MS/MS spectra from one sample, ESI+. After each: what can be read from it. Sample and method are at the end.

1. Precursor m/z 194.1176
80.0496 5 (C5H6N+); 87.0441 16 (C4H7O2+); 98.0601 7 (C5H8NO+ (loss of C6H8O)); 106.0653 3; 107.0492 11 (C7H7O+ (loss of C4H9NO)); 108.0444 14 (C6H6NO+ (loss of C5H10O)); 120.0808 3; 135.0441 99 (C8H7O2+ (loss of C3H9N)); 136.0757 11 (C8H10NO+ (loss of C3H6O)); 148.0757 12 (C9H10NO+ (loss of C2H6O)); 152.0707 3; 166.0864 21 (C9H12NO2+ (loss of C2H4)); 176.0706 4; 194.1176 100 (C11H16NO2+ (precursor)).
Call: Composition C11H16NO2+; not identified further. RT 7.3 min.

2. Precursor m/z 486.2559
70.0654 100 (C4H8N+); 72.0811 15 (C4H10N+); 84.0445 5 (C4H6NO+); 84.0808 5 (C5H10N+); 102.0550 10 (C4H8NO2+); 129.1021 3; 155.0815 3; 169.1336 58 (C9H17N2O+); 173.0921 9 (C7H13N2O3+); 189.1234 7 (C8H17N2O3+); 197.1285 38 (C10H17N2O2+); 201.0870 6 (C8H13N2O4+); 286.1757 61 (C13H24N3O4+); 298.1386 4 (C13H20N3O5+).
Call: C21H36N5O8+; most likely C21H35N5O8 as [M+H]+. No structure assigned. RT 7.3 min.

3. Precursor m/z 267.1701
70.0655 4 (C4H8N+); 72.0811 75 (C4H10N+); 74.0603 2; 84.0809 3; 86.0966 2; 89.1074 3; 110.0713 2; 114.0914 2; 120.0806 2; 137.0597 100 (C8H9O2+); 151.0757 1; 179.0703 23 (C10H11O3+ (loss of C4H12N2)); 250.1437 80 (C14H20NO3+ (loss of NH3)); 267.1698 57 (C14H23N2O3+ (precursor)).
Call: C14H23N2O3+; most likely C14H22N2O3 as [M+H]+. No structure assigned. RT 7.3 min.
Chance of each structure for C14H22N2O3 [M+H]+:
  COc1cc(CCC(=O)NCCCCN)ccc1O, p=0.59
  none of these, p=0.41

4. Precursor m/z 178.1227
72.0811 3; 84.0809 4 (C5H10N+ (loss of C6H6O)); 91.0543 42 (C7H7+ (loss of C4H9NO)); 109.0284 4; 112.1121 6 (C7H14N+ (loss of C4H2O)); 117.0699 1; 119.0492 84 (C8H7O+ (loss of C3H9N)); 122.0602 3; 129.1388 3; 150.0547 3; 150.0915 3; 160.0760 2; 161.1488 6; 178.1227 100 (C11H16NO+ (precursor)).
Call: Composition C11H16NO+; not identified further. RT 7.3 min.

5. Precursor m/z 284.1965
70.0654 4 (C4H8N+); 80.0498 2; 81.0449 43 (C4H5N2+); 83.0606 2; 84.0809 2; 95.0604 14 (C5H7N2+); 107.0604 24 (C6H7N2+); 124.0870 34 (C6H10N3+); 125.0710 39 (C6H9N2O+); 142.0975 28 (C6H12N3O+); 248.1759 1; 266.1861 100 (C14H24N3O2+ (loss of H2O)); 284.1965 66 (C14H26N3O3+ (precursor)).
Call: Composition C14H26N3O3+; not identified further. RT 7.3 min.

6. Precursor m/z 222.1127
70.0654 9 (C4H8N+); 72.0811 8 (C4H10N+); 81.0449 17; 86.0965 16 (C5H12N+); 91.0543 40 (C7H7+); 107.0492 8 (C7H7O+); 107.0603 10; 118.0413 12 (C8H6O+•); 119.0492 71 (C8H7O+); 125.0710 19; 135.0441 38 (C8H7O2+ (loss of C4H9NO)); 163.0390 23 (C9H7O3+ (loss of C3H9N)); 178.1227 51 (C11H16NO+ (loss of CO2)); 222.1127 100 (C12H16NO3+ (precursor)).
Call: Composition C12H16NO3+; not identified further. RT 7.3 min.

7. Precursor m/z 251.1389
72.0810 20 (C4H10N+ (piece *CCCCN)); 89.0385 2 (C7H5+); 89.1074 15 (C4H13N2+ (piece *NCCCCN)); 115.0864 1 (C5H11N2O+ (piece *C(=O)NCCCCN)); 117.0335 3 (C8H5O+); 135.0441 8 (C8H7O2+ (piece *C=Cc1ccc(O)c(O)c1)); 145.0284 10; 163.0390 100 (C9H7O3+ caffeoyl acylium); 234.1125 14 (C13H16NO3+ (loss of NH3)); 251.1389 17 (C13H19N2O3+ (precursor)).
Call: Caffeoyl putrescin, C13H18N2O3, [M+H]+, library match (level 2). SMILES C(CCN)CNC(=O)C=Cc1ccc(O)c(O)c1. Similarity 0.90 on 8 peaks. RT 7.3 min.

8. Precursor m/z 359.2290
70.0655 22 (C4H8N+); 72.0811 37 (C4H10N+); 84.0809 12 (C5H10N+); 86.0965 100 (C5H12N+); 87.0554 11 (C3H7N2O+); 88.0394 7 (C3H6NO2+); 102.0550 37 (C4H8NO2+); 129.1022 8 (C6H13N2O+); 130.0500 8 (C5H8NO3+); 147.0765 98 (C5H11N2O3+); 185.1649 41 (C10H21N2O+); 213.1599 15 (C11H21N2O2+); 246.1168 4; 246.1451 9 (C10H20N3O4+).
Call: C16H31N4O5+; most likely C16H30N4O5 as [M+H]+. No structure assigned. RT 7.3 min.
Chance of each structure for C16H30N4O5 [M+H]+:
  Leu-Val-Gln, CC(C)CC(N)C(=O)NC(C(=O)NC(CCC(N)=O)C(=O)O)C(C)C, p=0.12
  Ile-Val-Gln, CCC(C)C(N)C(=O)NC(C(=O)NC(CCC(N)=O)C(=O)O)C(C)C, p=0.06
  none of these, p=0.82

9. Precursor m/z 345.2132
70.0654 28 (C4H8N+); 72.0811 100 (C4H10N+); 84.0445 18 (C4H6NO+); 84.0809 15 (C5H10N+); 86.0965 27 (C5H12N+); 115.0867 18 (C5H11N2O+); 120.0808 14 (C8H10N+); 129.1023 13 (C6H13N2O+); 136.0757 48 (C8H10NO+); 143.0816 19 (C6H11N2O2+); 144.0656 32 (C6H10NO3+); 157.1335 10 (C8H17N2O+); 161.0922 32 (C6H13N2O3+); 203.1391 20 (C9H19N2O3+).
Call: C15H29N4O5+; most likely C15H28N4O5 as [M+H]+. No structure assigned. RT 7.4 min.

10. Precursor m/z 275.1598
70.0654 3 (C4H8N+); 84.0445 22 (C4H6NO+); 84.0809 4 (C5H10N+); 86.0965 100 (C5H12N+); 102.0550 9 (C4H8NO2+); 116.0706 4 (C5H10NO2+); 129.1023 2 (C6H13N2O+); 144.0656 38 (C6H10NO3+); 144.1019 3 (C7H14NO2+); 145.1055 2; 161.1285 2 (C7H17N2O2+); 162.0762 70 (C6H12NO4+); 162.1318 2; 275.1601 10 (C12H23N2O5+ (precursor)).
Call: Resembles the [M+H]+ spectrum of Leu-Glu (CC(C)CC(N)C(=O)NC(CCC(=O)O)C(=O)O, m/z 261.1445); the precursor differs by +CH2. Ion C12H23N2O5+, neutral C12H22N2O5. Likely change: one more CH2 (methylated form or homolog). The link is tentative. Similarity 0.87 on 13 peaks. RT 7.5 min.

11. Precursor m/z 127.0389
71.0494 14 (C4H7O+ (loss of C2O2)); 81.0337 21 (C5H5O+ (loss of CH2O2)); 81.0700 1; 83.0127 1; 83.0493 1; 84.9921 1 (C3HO3+ (loss of C3H6)); 85.0285 3 (C4H5O2+ (loss of C2H2O)); 85.0649 1; 97.0284 1; 99.0441 25 (C5H7O2+ (loss of CO)); 109.0285 28 (C6H5O2+ (loss of H2O)); 110.0238 1; 110.0600 1; 127.0390 100 (C6H7O3+ (precursor)).
Call: Composition C6H7O3+; not identified further. RT 7.5 min.

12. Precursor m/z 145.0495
71.0130 1; 71.0494 25 (C4H7O+ (loss of C2H2O3)); 81.0336 10 (C5H5O+ (loss of CH2O2 + H2O)); 85.0285 9 (C4H5O2+ (loss of C2H4O2)); 91.0543 3; 99.0441 100 (C5H7O2+ (loss of CH2O2)); 101.0233 1; 117.0701 1; 118.0652 34; 121.9663 1; 122.0193 4; 127.0390 23 (C6H7O3+ (loss of H2O)); 145.0496 16 (C6H9O4+ (precursor)).
Call: Composition C6H9O4+; not identified further. RT 7.5 min.

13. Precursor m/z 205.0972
91.0542 1 (C7H7+); 115.0545 2 (C9H7+ (loss of C2H6N2O2)); 117.0697 2 (C9H9+ (loss of C2H4N2O2)); 118.0651 27 (C8H8N+ (loss of C3H5NO2)); 130.0652 2 (C9H8N+ (loss of C2H5NO2)); 132.0808 8 (C9H10N+ (loss of C2H3NO2)); 142.0654 3 (C10H8N+ (loss of CH5NO2)); 143.0729 3; 144.0808 20 (C10H10N+ (loss of CH3NO2)); 146.0601 100 (C9H8NO+ (loss of C2H5NO)); 159.0918 10 (C10H11N2+ (loss of CH2O2)); 160.0759 2 (C10H10NO+ (loss of CH3NO)); 170.0600 7 (C11H8NO+ (loss of H2O + NH3)); 188.0706 94 (C11H10NO2+ (loss of NH3)).
Call: Neutral formula C11H12N2O2 ([M+H]+); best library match Tryptophan, SMILES NC(Cc1c[nH]c2ccccc12)C(=O)O. The isomer O=C(O)CNCc1c[nH]c2ccccc12 fits about as well. RT 7.6 min.

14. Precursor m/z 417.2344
70.0655 10 (C4H8N+); 72.0811 100 (C4H10N+); 75.0555 8 (C2H7N2O+); 84.0445 4 (C4H6NO+); 84.0809 3; 86.0965 46 (C5H12N+); 102.0551 3; 130.0499 4 (C5H8NO3+); 143.1180 52 (C7H15N2O+); 148.0605 25 (C5H10NO4+); 171.1129 27 (C8H15N2O2+); 225.1596 6 (C12H21N2O2+); 247.1289 44 (C10H19N2O5+); 270.1810 9 (C13H24N3O3+).
Call: C18H33N4O7+; most likely C18H32N4O7 as [M+H]+. No structure assigned. RT 7.6 min.
Chance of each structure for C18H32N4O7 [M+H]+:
  CC(C)CC(NC(=O)CN)C(=O)NC(C(=O)NC(CCC(=O)O)C(=O)O)C(C)C (in silico), p=0.10
  CCC(C)C(NC(=O)CN)C(=O)NC(C(=O)NC(CCC(=O)O)C(=O)O)C(C)C (in silico), p=0.03
  none of these, p=0.87

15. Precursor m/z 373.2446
70.0655 16 (C4H8N+); 72.0811 50 (C4H10N+); 84.0445 32 (C4H6NO+); 84.0809 90 (C5H10N+); 86.0965 94 (C5H12N+); 95.0604 37 (C5H7N2+); 96.0636 14; 112.0869 21 (C5H10N3+); 129.1022 100 (C6H13N2O+); 144.0656 82 (C6H10NO3+); 161.0922 83 (C6H13N2O3+); 185.1649 23 (C10H21N2O+); 210.1602 29 (C11H20N3O+); 211.1636 48.
Call: C17H33N4O5+; most likely C17H32N4O5 as [M+H]+. No structure assigned. RT 7.6 min.

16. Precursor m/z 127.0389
71.0494 13 (C4H7O+ (loss of C2O2)); 81.0336 19 (C5H5O+ (loss of CH2O2)); 81.0700 2; 82.0654 1; 83.0128 1; 83.0492 1; 84.9920 1 (C3HO3+ (loss of C3H6)); 85.0285 3 (C4H5O2+ (loss of C2H2O)); 85.0649 1; 97.0286 1 (C5H5O2+ (loss of CH2O)); 99.0441 25 (C5H7O2+ (loss of CO)); 109.0285 29 (C6H5O2+ (loss of H2O)); 110.0236 1; 127.0390 100 (C6H7O3+ (precursor)).
Call: Composition C6H7O3+; not identified further. RT 7.6 min.

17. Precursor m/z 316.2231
70.0654 15 (C4H8N+); 72.0811 100 (C4H10N+); 84.0809 3; 86.0965 81 (C5H12N+); 102.0914 9 (C5H12NO+); 116.0706 12 (C5H10NO2+); 120.0809 3; 171.1492 49 (C9H19N2O+); 173.1284 7 (C8H17N2O2+); 199.1441 22 (C10H19N2O2+); 199.1805 25 (C11H23N2O+); 203.1389 4 (C9H19N2O3+); 217.1547 6 (C10H21N2O3+ (loss of C5H9NO)); 227.1753 7 (C12H23N2O2+ (loss of C3H7NO2)).
Call: C15H30N3O4+; most likely C15H29N3O4 as [M+H]+. No structure assigned. RT 7.6 min.

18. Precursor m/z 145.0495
71.0131 1; 71.0495 25 (C4H7O+ (loss of C2H2O3)); 81.0336 9 (C5H5O+ (loss of CH2O2 + H2O)); 85.0285 10 (C4H5O2+ (loss of C2H4O2)); 89.0386 4; 99.0441 100 (C5H7O2+ (loss of CH2O2)); 101.0234 1; 115.0390 1; 117.0335 5; 121.9661 2; 122.0191 5; 127.0390 24 (C6H7O3+ (loss of H2O)); 145.0496 15 (C6H9O4+ (precursor)).
Call: Composition C6H9O4+; not identified further. RT 7.7 min.

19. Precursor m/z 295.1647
86.0965 5 (C5H12N+); 91.0542 12 (C7H7+); 119.0492 14 (C8H7O+); 121.0648 2; 132.1019 2; 136.0757 100 (C8H10NO+); 147.0440 2; 175.0391 3; 207.0653 5 (C11H11O4+ (loss of C4H12N2)); 249.1596 1; 278.1383 1; 295.1646 4 (C15H23N2O4+ (precursor)).
Call: H-Tyr-Leu-OH, CC(C)CC(NC(=O)C(N)Cc1ccc(O)cc1)C(=O)O or a close isomer (C15H22N2O4, [M+H]+). RT 7.7 min.
Chance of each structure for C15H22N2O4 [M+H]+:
  H-Tyr-Leu-OH, CC(C)CC(NC(=O)C(N)Cc1ccc(O)cc1)C(=O)O, p=0.40
  H-Tyr-Ile-OH, CCC(C)C(NC(=O)C(N)Cc1ccc(O)cc1)C(=O)O, p=0.09
  none of these, p=0.51

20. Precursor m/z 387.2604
70.0654 4 (C4H8N+); 72.0811 100 (C4H10N+); 84.0445 5 (C4H6NO+); 86.0965 63 (C5H12N+); 144.0656 13 (C6H10NO3+); 161.0922 14 (C6H13N2O3+); 161.1284 4 (C7H17N2O2+); 171.1493 30 (C9H19N2O+); 175.1078 10 (C7H15N2O3+); 185.1649 20 (C10H21N2O+); 189.1235 25 (C8H17N2O3+); 199.1441 22 (C10H19N2O2+); 199.1805 4 (C11H23N2O+); 213.1599 14 (C11H21N2O2+).
Call: C18H35N4O5+; most likely C18H34N4O5 as [M+H]+. No structure assigned. Likely class: Polypeptides. RT 7.7 min.

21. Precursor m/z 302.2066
70.0654 4; 72.0810 92 (C4H10N+); 84.0809 3; 86.0965 40 (C5H12N+); 100.0757 2; 129.1024 2; 132.1019 9 (C6H14NO2+); 143.1180 100 (C7H15N2O+); 157.1337 12 (C8H17N2O+); 171.1128 34 (C8H15N2O2+); 185.1286 5 (C9H17N2O2+); 203.1391 2; 231.1703 3; 244.1543 2.
Call: C14H28N3O4+; most likely C14H27N3O4 as [M+H]+. No structure assigned. RT 7.7 min.
Chance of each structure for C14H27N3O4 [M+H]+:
  Ala-Val-Ile, CCC(C)C(NC(=O)C(NC(=O)C(C)N)C(C)C)C(=O)O, p=0.18
  Ala-Val-Leu, CC(C)CC(NC(=O)C(NC(=O)C(C)N)C(C)C)C(=O)O, p=0.12
  none of these, p=0.70

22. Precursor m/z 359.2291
70.0654 11 (C4H8N+); 72.0810 100 (C4H10N+); 84.0445 4 (C4H6NO+); 84.0809 7 (C5H10N+); 86.0965 82 (C5H12N+); 104.0706 6 (C4H10NO2+); 115.0867 6 (C5H11N2O+); 129.1022 31 (C6H13N2O+); 157.0973 12 (C7H13N2O2+); 203.1391 15 (C9H19N2O3+); 211.1441 7 (C11H19N2O2+); 217.1550 7 (C10H21N2O3+); 228.1344 6 (C10H18N3O3+); 256.1657 6 (C12H22N3O3+).
Call: C16H31N4O5+; most likely C16H30N4O5 as [M+H]+. No structure assigned. RT 7.7 min.

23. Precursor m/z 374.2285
70.0654 4 (C4H8N+); 72.0810 56 (C4H10N+); 84.0445 17 (C4H6NO+); 84.0809 2; 86.0965 100 (C5H12N+); 102.0550 8 (C4H8NO2+); 116.0705 2; 144.0655 31 (C6H10NO3+); 147.0765 2; 162.0761 53 (C6H12NO4+); 185.1648 58 (C10H21N2O+); 213.1597 18 (C11H21N2O2+); 261.1443 7 (C11H21N2O5+); 275.1598 2.
Call: C17H32N3O6+; most likely C17H31N3O6 as [M+H]+. No structure assigned. RT 7.8 min.

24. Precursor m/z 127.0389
71.0130 1; 71.0494 16 (C4H7O+ (loss of C2O2)); 81.0336 22 (C5H5O+ (loss of CH2O2)); 81.0700 2; 82.0652 1; 83.0128 1; 83.0492 1; 84.9922 1 (C3HO3+ (loss of C3H6)); 85.0285 3 (C4H5O2+ (loss of C2H2O)); 97.0285 1 (C5H5O2+ (loss of CH2O)); 99.0440 27 (C5H7O2+ (loss of CO)); 109.0284 27 (C6H5O2+ (loss of H2O)); 110.0235 1; 127.0390 100 (C6H7O3+ (precursor)).
Call: Composition C6H7O3+; not identified further. RT 7.8 min.

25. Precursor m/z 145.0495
71.0130 1; 71.0495 25 (C4H7O+ (loss of C2H2O3)); 81.0337 9 (C5H5O+ (loss of CH2O2 + H2O)); 85.0285 12 (C4H5O2+ (loss of C2H4O2)); 89.0385 1; 97.0285 1; 99.0441 100 (C5H7O2+ (loss of CH2O2)); 101.0232 1; 121.9663 4; 122.0192 5; 127.0390 22 (C6H7O3+ (loss of H2O)); 145.0496 15 (C6H9O4+ (precursor)).
Call: Composition C6H9O4+; not identified further. RT 7.8 min.

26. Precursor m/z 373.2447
70.0654 5 (C4H8N+); 72.0810 13 (C4H10N+); 84.0809 3; 86.0965 100 (C5H12N+); 120.0809 2; 129.1022 2; 143.1179 6 (C7H15N2O+); 157.1337 34 (C8H17N2O+); 171.1128 4; 185.1285 20 (C9H17N2O2+); 189.1234 28 (C8H17N2O3+); 199.1812 1; 203.1392 5 (C9H19N2O3+); 298.2122 2.
Call: C17H33N4O5+; most likely C17H32N4O5 as [M+H]+. No structure assigned. Likely class: Polypeptides. RT 7.8 min.
Chance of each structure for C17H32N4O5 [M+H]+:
  CCC(C)C(NC(=O)C(C)NC(=O)C(N)C(C)C)C(=O)NC(C)C(=O)O, p=0.10
  CCC(C)C(NC(=O)C(NC(=O)C(C)N)C(C)C)C(=O)NC(C)C(=O)O, p=0.06
  CCC(C)C(NC(=O)CN)C(=O)NC(CC(C)C)C(=O)NC(C)C(=O)O, p=0.05
  none of these, p=0.79

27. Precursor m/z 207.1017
79.0544 5 (C6H7+); 91.0543 31 (C7H7+); 105.0699 31 (C8H9+); 117.0699 11 (C9H9+ (loss of C3H6O3)); 119.0856 64 (C9H11+ (loss of C3H4O3)); 128.0621 7; 129.0699 22 (C10H9+ (loss of C2H6O3)); 133.1013 7 (C10H13+ (loss of C2H2O3)); 143.0856 27 (C11H11+ (loss of CH2O2 + H2O)); 147.0805 100 (C10H11O+ (loss of C2H4O2)); 161.0962 16 (C11H13O+ (loss of CH2O2)); 165.0911 10 (C10H13O2+ (loss of C2H2O)); 189.0910 17 (C12H13O2+ (loss of H2O)); 207.1015 33 (C12H15O3+ (precursor)).
Call: Composition C12H15O3+; not identified further. RT 7.9 min.

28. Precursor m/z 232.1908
81.0700 17 (C6H9+); 83.0856 8 (C6H11+); 95.0855 22 (C7H11+); 145.0650 8; 161.1327 5 (C12H17+ (loss of H9NO3)); 169.0648 12; 170.1904 33 (C11H24N+ (loss of CH2O3)); 172.1696 5 (C10H22NO+ (loss of C2H4O2)); 173.0598 21; 196.1696 37 (C12H22NO+ (loss of 2 H2O)); 197.0598 6; 214.1801 18 (C12H24NO2+ (loss of H2O)); 215.0701 14; 232.1908 100 (C12H26NO3+ (precursor)).
Call: C12H26NO3+; most likely C12H25NO3 as [M+H]+. No structure assigned. RT 8.0 min.
Chance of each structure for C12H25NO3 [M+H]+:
  12-amino-3-hydroxydodecanoic acid, NCCCCCCCCCC(O)CC(=O)O, p=0.30
  none of these, p=0.70

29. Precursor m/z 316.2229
70.0655 1; 72.0811 2; 86.0965 100 (C5H12N+); 114.0913 1; 132.1019 4 (C6H14NO2+); 157.1337 70 (C8H17N2O+); 185.1285 20 (C9H17N2O2+); 199.1804 3; 203.1390 2; 245.1859 1.
Call: C15H30N3O4+; most likely C15H29N3O4 as [M+H]+. No structure assigned. RT 8.0 min.
Chance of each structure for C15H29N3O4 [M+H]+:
  Ala-Ile-Ile, CCC(C)C(NC(=O)C(NC(=O)C(C)N)C(C)CC)C(=O)O, p=0.08
  Ala-Ile-Leu, CCC(C)C(NC(=O)C(C)N)C(=O)NC(CC(C)C)C(=O)O, p=0.06
  Ala-Leu-Ile, CCC(C)C(NC(=O)C(CC(C)C)NC(=O)C(C)N)C(=O)O, p=0.05
  Ala-Leu-Leu, CC(C)CC(NC(=O)C(CC(C)C)NC(=O)C(C)N)C(=O)O, p=0.03
  none of these, p=0.78

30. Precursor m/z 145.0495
71.0131 1; 71.0495 25 (C4H7O+ (loss of C2H2O3)); 81.0337 10 (C5H5O+ (loss of CH2O2 + H2O)); 85.0285 12 (C4H5O2+ (loss of C2H4O2)); 89.0386 5; 97.0284 2; 99.0441 100 (C5H7O2+ (loss of CH2O2)); 115.0391 1; 117.0334 4; 117.0698 1; 121.9662 4; 122.0193 4; 127.0390 22 (C6H7O3+ (loss of H2O)); 145.0496 14 (C6H9O4+ (precursor)).
Call: Composition C6H9O4+; not identified further. RT 8.0 min.

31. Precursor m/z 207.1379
93.0700 11 (C7H9+); 95.0856 100 (C7H11+); 105.0700 19 (C8H9+); 107.0856 21 (C8H11+); 119.0856 34 (C9H11+ (loss of C4H8O2)); 121.1013 18 (C9H13+ (loss of C4H6O2)); 123.0805 68 (C8H11O+ (loss of C5H8O)); 147.0806 20 (C10H11O+ (loss of C3H8O)); 147.1169 14 (C11H15+ (loss of C2H4O2)); 149.0963 62 (C10H13O+ (loss of C3H6O)); 161.1326 23 (C12H17+ (loss of CH2O2)); 165.1276 13 (C11H17O+ (loss of C2H2O)); 189.1275 25 (C13H17O+ (loss of H2O)); 207.1380 41 (C13H19O2+ (precursor)).
Call: Composition C13H19O2+; not identified further. RT 8.0 min.
Chance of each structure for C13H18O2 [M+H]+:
  4-Oxo-b-ionone, CC(=O)C=CC1=C(C)C(=O)CCC1(C)C, p=0.08
  3,5,5-trimethyl-4-[(E)-3-oxobut-1-enyl]cyclohex-2-en-1-one, CC(=O)C=CC1C(C)=CC(=O)CC1(C)C, p=0.05
  none of these, p=0.87

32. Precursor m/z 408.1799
70.0654 17; 76.0218 73 (C2H6NS+); 83.0857 16 (C6H11+); 84.0445 13 (C4H6NO+); 86.0965 65; 116.0165 21 (C4H6NOS+); 130.0499 11 (C5H8NO3+); 144.0114 16 (C5H6NO2S+); 162.0220 66 (C5H8NO3S+); 179.0486 100; 199.1806 22; 233.0592 19 (C8H13N2O4S+); 279.1368 10 (C11H23N2O4S+); 308.0907 23 (C10H18N3O6S+).
Call: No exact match. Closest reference: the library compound, CCCCCCCCCC(=O)NC(CCC(=O)NC(CS)C(=O)NCC(=O)O)C(=O)O ([M+H]+ 462.2268), shifted by -54.0470 (-C4H6). That gives C16H29N3O7S ([M+H]+). The formula is firmer than the structure. RT 8.0 min.

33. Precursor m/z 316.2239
70.0655 2; 86.0966 100 (C5H12N+); 132.1020 8 (C6H14NO2+); 137.0964 2; 154.0499 1; 157.1337 43 (C8H17N2O+); 185.1286 19 (C9H17N2O2+); 199.1804 2; 203.1392 6 (C9H19N2O3+); 245.1854 1; 258.1698 8 (C13H24NO4+ (loss of C2H6N2)).
Call: C15H30N3O4+; most likely C15H29N3O4 as [M+H]+. No structure assigned. RT 8.0 min.
Chance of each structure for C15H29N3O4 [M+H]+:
  Leu-Ala-Leu, CC(C)CC(N)C(=O)NC(C)C(=O)NC(CC(C)C)C(=O)O, p=0.13
  none of these, p=0.87

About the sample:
Sample origin: Solanum lycopersicum
MS platform: Q Exactive
Study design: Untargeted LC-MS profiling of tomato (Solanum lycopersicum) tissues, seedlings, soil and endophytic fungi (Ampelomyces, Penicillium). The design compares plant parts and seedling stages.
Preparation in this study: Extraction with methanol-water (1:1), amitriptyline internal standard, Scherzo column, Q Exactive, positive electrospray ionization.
Extract: methanol-water (1:1)
Material: Seed
Method: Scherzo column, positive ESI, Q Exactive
Dataset: Tomato Endophyte Positive Mode
Repository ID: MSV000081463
